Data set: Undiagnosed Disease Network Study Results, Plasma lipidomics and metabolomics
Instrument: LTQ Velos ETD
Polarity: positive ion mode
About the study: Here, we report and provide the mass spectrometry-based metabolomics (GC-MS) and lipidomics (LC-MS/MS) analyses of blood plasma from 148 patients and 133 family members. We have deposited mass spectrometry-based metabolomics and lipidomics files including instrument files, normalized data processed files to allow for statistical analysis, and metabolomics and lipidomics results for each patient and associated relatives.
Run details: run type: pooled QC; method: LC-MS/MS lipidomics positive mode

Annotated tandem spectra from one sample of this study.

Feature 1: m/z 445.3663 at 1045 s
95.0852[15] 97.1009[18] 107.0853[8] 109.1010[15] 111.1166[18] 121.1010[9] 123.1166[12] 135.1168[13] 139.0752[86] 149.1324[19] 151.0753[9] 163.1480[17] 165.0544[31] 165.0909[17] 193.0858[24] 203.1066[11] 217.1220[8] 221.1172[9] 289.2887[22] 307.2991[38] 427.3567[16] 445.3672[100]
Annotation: Ion formula C29H49O3+; adduct and structure open.
Assigned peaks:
95.0852 C7H11+
97.1009 C7H13+
107.0853 C8H11+
109.1010 C8H13+
111.1166 C8H15+
121.1010 C9H13+
123.1166 C9H15+
135.1168 C10H15+
139.0752 C8H11O2+
149.1324 C11H17+
151.0753 C9H11O2+
163.1480 C12H19+
165.0544 C9H9O3+
165.0909 C10H13O2+
193.0858 C11H13O3+
203.1066 C13H15O2+
217.1220 C14H17O2+
221.1172 C13H17O3+
289.2887 C21H37+
307.2991 C21H39O+
427.3567 C29H47O2+ (loss of H2O)
445.3672 C29H49O3+ precursor

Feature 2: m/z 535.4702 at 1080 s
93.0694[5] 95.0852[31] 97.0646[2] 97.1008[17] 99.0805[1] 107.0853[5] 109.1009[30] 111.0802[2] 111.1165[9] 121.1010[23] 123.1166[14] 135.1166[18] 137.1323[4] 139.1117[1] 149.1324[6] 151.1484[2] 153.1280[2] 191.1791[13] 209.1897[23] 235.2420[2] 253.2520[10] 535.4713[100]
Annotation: Ion formula C34H63O4+; adduct and structure open.
Assigned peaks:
93.0694 C7H9+
95.0852 C7H11+
97.0646 C6H9O+
97.1008 C7H13+
99.0805 C6H11O+
107.0853 C8H11+
109.1009 C8H13+
111.0802 C7H11O+
111.1165 C8H15+
121.1010 C9H13+
123.1166 C9H15+
135.1166 C10H15+
137.1323 C10H17+
139.1117 C9H15O+
149.1324 C11H17+
151.1484 C11H19+
153.1280 C10H17O+
191.1791 C14H23+
209.1897 C14H25O+
235.2420 C17H31+
253.2520 C17H33O+
535.4713 C34H63O4+ precursor

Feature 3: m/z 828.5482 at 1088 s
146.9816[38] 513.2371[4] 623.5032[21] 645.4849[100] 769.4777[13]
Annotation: C46H80NNaO8P+; most likely C46H80NO8P as [M+Na]+. No structure assigned.
Assigned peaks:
146.9816 C2H5NaO4P+
513.2371 C27H39NaO6P+
623.5032 C41H67O4+
769.4777 C43H71NaO8P+ (loss of C3H9N)

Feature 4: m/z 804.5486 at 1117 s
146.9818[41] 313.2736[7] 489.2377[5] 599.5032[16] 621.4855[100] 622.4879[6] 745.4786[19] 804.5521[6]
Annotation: C44H80NNaO8P+; most likely C44H80NO8P as [M+Na]+. No structure assigned.
Assigned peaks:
146.9818 C2H5NaO4P+
313.2736 C19H37O3+
489.2377 C25H39NaO6P+
599.5032 C39H67O4+
745.4786 C41H71NaO8P+ (loss of C3H9N)
804.5521 C44H80NNaO8P+ precursor

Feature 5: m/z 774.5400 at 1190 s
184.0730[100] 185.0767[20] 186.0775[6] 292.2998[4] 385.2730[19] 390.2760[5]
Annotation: Ion formula C45H77NO7P+; adduct and structure open.
Assigned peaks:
184.0730 C5H15NO4P+
292.2998 C20H38N+
385.2730 C25H37O3+
390.2760 C20H41NO4P+

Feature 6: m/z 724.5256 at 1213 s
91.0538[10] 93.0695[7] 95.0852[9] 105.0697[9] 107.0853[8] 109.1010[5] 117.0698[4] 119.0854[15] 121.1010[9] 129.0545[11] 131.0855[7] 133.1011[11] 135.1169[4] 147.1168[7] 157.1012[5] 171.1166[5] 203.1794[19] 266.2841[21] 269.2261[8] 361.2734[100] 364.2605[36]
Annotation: Ion formula C41H75NO7P+; adduct and structure open. Class: Glycerophospholipids.
Assigned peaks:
91.0538 C7H7+
93.0695 C7H9+
95.0852 C7H11+
105.0697 C8H9+
107.0853 C8H11+
109.1010 C8H13+
117.0698 C9H9+
119.0854 C9H11+
121.1010 C9H13+
129.0545 C6H9O3+
131.0855 C10H11+
133.1011 C10H13+
135.1169 C10H15+
147.1168 C11H15+
157.1012 C12H13+
171.1166 C13H15+
203.1794 C15H23+
266.2841 C18H36N+
269.2261 C20H29+
361.2734 C23H37O3+
364.2605 C18H39NO4P+

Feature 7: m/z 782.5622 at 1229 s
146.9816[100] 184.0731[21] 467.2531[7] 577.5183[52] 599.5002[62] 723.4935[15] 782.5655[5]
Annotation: [M+Na]+ of PC 34:1, C42H82NO8P.
Assigned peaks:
146.9816 C2H5NaO4P+
467.2531 C23H41NaO6P+
723.4935 C39H73NaO8P+ (loss of C3H9N)
782.5655 C42H82NNaO8P+ precursor

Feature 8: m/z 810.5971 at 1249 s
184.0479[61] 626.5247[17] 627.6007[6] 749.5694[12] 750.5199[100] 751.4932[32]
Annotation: C46H85NO8P+; most likely C46H84NO8P as [M+H]+. No structure assigned.
Assigned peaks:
626.5247 C37H73NO4P+
749.5694 C44H80NO6P+•
750.5199 C43H75O8P+•

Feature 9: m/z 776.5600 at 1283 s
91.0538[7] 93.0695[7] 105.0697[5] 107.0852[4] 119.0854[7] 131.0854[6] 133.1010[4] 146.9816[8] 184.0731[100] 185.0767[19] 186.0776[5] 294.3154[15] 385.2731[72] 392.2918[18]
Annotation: Ion formula C45H79NO7P+; adduct and structure open. Class: Glycerophospholipids.
Assigned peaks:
91.0538 C7H7+
93.0695 C7H9+
105.0697 C8H9+
107.0852 C8H11+
119.0854 C9H11+
131.0854 C10H11+
133.1010 C10H13+
184.0731 C5H15NO4P+
294.3154 C20H40N+
385.2731 C25H37O3+
392.2918 C20H43NO4P+

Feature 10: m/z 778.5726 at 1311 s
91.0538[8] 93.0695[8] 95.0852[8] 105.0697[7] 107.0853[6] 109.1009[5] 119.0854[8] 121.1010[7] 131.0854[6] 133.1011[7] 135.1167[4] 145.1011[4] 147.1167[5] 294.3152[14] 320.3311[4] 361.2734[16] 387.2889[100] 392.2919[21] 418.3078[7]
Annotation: Ion formula C45H81NO7P+; adduct and structure open.
Assigned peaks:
91.0538 C7H7+
93.0695 C7H9+
95.0852 C7H11+
105.0697 C8H9+
107.0853 C8H11+
109.1009 C8H13+
119.0854 C9H11+
121.1010 C9H13+
131.0854 C10H11+
133.1011 C10H13+
135.1167 C10H15+
145.1011 C11H13+
147.1167 C11H15+
294.3152 C20H40N+
320.3311 C22H42N+
361.2734 C23H37O3+
387.2889 C25H39O3+
392.2919 C20H43NO4P+
418.3078 C22H45NO4P+

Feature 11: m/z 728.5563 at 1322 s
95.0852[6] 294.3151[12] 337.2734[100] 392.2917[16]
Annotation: Ion formula C41H79NO7P+; adduct and structure open.
Assigned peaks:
95.0852 C7H11+
294.3151 C20H40N+
337.2734 C21H37O3+
392.2917 C20H43NO4P+

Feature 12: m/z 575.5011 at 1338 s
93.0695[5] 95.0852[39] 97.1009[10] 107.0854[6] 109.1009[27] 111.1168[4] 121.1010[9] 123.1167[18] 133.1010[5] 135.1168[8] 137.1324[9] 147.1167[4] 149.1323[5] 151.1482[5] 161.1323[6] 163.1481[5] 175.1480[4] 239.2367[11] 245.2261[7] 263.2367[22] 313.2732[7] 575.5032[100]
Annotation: Ion formula C37H67O4+; adduct and structure open.
Assigned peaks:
93.0695 C7H9+
95.0852 C7H11+
97.1009 C7H13+
107.0854 C8H11+
109.1009 C8H13+
111.1168 C8H15+
121.1010 C9H13+
123.1167 C9H15+
133.1010 C10H13+
135.1168 C10H15+
137.1324 C10H17+
147.1167 C11H15+
149.1323 C11H17+
151.1482 C11H19+
161.1323 C12H17+
163.1481 C12H19+
175.1480 C13H19+
239.2367 C16H31O+
245.2261 C18H29+
263.2367 C18H31O+
313.2732 C19H37O3+
575.5032 C37H67O4+ precursor

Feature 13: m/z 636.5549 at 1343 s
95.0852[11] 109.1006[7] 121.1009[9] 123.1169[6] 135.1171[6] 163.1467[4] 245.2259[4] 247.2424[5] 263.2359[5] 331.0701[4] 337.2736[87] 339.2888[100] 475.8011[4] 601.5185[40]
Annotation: diacylglycerol; DG 18:1_18:2; C39H70O5; [M+NH4]+. Chain lengths come from the fragments; sn-positions and double-bond positions are open.
Assigned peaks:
95.0852 C7H11+
109.1006 C8H13+
121.1009 C9H13+
123.1169 C9H15+
135.1171 C10H15+
245.2259 C18H29+
247.2424 C18H31+
263.2359 C18H31O+
337.2736 C21H37O3+
339.2888 C21H39O3+
601.5185 C39H69O4+ (loss of H2O + NH3)

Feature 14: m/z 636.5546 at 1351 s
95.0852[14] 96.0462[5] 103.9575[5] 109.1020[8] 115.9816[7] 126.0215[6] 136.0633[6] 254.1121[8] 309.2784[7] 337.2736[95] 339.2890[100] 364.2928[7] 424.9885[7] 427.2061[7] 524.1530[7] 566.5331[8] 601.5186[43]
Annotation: DG 18:1_18:2, C39H70O5, [M+NH4]+; diacylglycerol by its class-specific fragments. Double-bond positions are not determined.
Assigned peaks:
95.0852 C7H11+
109.1020 C8H13+
309.2784 C20H37O2+
337.2736 C21H37O3+
339.2890 C21H39O3+
601.5186 C39H69O4+ (loss of H2O + NH3)

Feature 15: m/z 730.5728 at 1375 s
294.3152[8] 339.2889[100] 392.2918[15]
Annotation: Ion formula C41H81NO7P+; adduct and structure open. Class: Glycerophospholipids.
Assigned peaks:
294.3152 C20H40N+
339.2889 C21H39O3+
392.2918 C20H43NO4P+

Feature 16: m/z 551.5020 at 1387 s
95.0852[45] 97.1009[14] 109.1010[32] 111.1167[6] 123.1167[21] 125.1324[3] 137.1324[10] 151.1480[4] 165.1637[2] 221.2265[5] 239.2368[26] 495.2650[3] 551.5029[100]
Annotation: Ion formula C35H67O4+; adduct and structure open.
Assigned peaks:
95.0852 C7H11+
97.1009 C7H13+
109.1010 C8H13+
111.1167 C8H15+
123.1167 C9H15+
125.1324 C9H17+
137.1324 C10H17+
151.1480 C11H19+
165.1637 C12H21+
221.2265 C16H29+
239.2368 C16H31O+
551.5029 C35H67O4+ precursor

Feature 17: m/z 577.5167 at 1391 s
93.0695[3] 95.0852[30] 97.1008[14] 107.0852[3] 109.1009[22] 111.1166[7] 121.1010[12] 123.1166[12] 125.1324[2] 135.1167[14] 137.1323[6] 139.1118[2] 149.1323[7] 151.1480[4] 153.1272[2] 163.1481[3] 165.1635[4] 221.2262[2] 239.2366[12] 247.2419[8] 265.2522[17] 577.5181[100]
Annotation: Ion formula C37H69O4+; adduct and structure open. Class: Glycerolipids.
Assigned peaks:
93.0695 C7H9+
95.0852 C7H11+
97.1008 C7H13+
107.0852 C8H11+
109.1009 C8H13+
111.1166 C8H15+
121.1010 C9H13+
123.1166 C9H15+
125.1324 C9H17+
135.1167 C10H15+
137.1323 C10H17+
139.1118 C9H15O+
149.1323 C11H17+
151.1480 C11H19+
153.1272 C10H17O+
163.1481 C12H19+
165.1635 C12H21+
221.2262 C16H29+
239.2366 C16H31O+
247.2419 C18H31+
265.2522 C18H33O+
577.5181 C37H69O4+ precursor

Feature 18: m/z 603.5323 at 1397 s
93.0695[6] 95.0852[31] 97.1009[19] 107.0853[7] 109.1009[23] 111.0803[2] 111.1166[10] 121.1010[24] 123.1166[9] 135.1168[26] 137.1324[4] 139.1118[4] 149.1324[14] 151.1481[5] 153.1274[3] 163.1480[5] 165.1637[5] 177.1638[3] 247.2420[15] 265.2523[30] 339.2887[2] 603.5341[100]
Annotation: C39H71O4+; most likely C39H72O5 as [M+H-H2O]+. No structure assigned.
Assigned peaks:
93.0695 C7H9+
95.0852 C7H11+
97.1009 C7H13+
107.0853 C8H11+
109.1009 C8H13+
111.0803 C7H11O+
111.1166 C8H15+
121.1010 C9H13+
123.1166 C9H15+
135.1168 C10H15+
137.1324 C10H17+
139.1118 C9H15O+
149.1324 C11H17+
151.1481 C11H19+
153.1274 C10H17O+
163.1480 C12H19+
165.1637 C12H21+
177.1638 C13H21+
247.2420 C18H31+
265.2523 C18H33O+
339.2887 C21H39O3+
603.5341 C39H71O4+ precursor

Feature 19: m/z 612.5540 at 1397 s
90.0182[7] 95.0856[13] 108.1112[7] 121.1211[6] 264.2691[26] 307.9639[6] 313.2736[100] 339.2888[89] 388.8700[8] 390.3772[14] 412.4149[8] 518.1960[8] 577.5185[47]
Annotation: Ion formula C37H74NO5+; adduct and structure open. Class: Glycerolipids.
Assigned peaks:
95.0856 C7H11+
264.2691 C18H34N+
313.2736 C19H37O3+
339.2888 C21H39O3+
412.4149 C26H54NO2+
577.5185 C37H69O4+ (loss of H2O + NH3)

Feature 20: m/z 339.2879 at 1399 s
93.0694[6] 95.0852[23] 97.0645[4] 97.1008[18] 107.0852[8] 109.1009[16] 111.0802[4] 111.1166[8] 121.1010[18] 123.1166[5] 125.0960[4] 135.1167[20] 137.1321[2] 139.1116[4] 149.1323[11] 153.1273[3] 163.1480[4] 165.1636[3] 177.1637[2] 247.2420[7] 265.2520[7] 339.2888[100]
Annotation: Ion formula C21H39O3+; adduct and structure open.
Assigned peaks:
93.0694 C7H9+
95.0852 C7H11+
97.0645 C6H9O+
97.1008 C7H13+
107.0852 C8H11+
109.1009 C8H13+
111.0802 C7H11O+
111.1166 C8H15+
121.1010 C9H13+
123.1166 C9H15+
125.0960 C8H13O+
135.1167 C10H15+
137.1321 C10H17+
139.1116 C9H15O+
149.1323 C11H17+
153.1273 C10H17O+
163.1480 C12H19+
165.1636 C12H21+
177.1637 C13H21+
247.2420 C18H31+ (loss of C3H8O3)
265.2520 C18H33O+ (loss of C3H6O2)
339.2888 C21H39O3+ precursor
